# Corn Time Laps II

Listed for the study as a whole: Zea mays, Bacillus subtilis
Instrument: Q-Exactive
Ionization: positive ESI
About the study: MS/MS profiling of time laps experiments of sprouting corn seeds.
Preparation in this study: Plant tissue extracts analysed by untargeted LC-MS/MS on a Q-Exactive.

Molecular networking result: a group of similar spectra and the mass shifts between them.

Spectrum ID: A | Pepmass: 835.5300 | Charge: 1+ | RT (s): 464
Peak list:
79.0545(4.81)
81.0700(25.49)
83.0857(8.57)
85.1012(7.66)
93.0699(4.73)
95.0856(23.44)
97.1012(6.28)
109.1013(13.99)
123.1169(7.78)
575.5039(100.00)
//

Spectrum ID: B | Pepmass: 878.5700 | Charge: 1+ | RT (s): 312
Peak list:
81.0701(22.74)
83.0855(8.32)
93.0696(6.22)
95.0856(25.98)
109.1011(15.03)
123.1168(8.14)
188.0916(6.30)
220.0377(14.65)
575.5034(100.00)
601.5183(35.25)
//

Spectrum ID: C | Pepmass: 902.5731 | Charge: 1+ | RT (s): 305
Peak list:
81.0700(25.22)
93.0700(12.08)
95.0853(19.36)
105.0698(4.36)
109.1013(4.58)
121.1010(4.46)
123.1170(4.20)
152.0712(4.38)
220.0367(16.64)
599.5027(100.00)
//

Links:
B = A +C2H5N (43.0400)
C = B +C2 (24.0031)

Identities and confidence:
A: C43H80O13P+; most likely C43H79O13P as [M+H]+. No structure assigned.
B: [M+NH4]+ of PI 36:3, C45H81O13P (rule-based lipid annotation).
C: C47H85NO13P+; most likely C47H84NO13P as [M+H]+. No structure assigned.
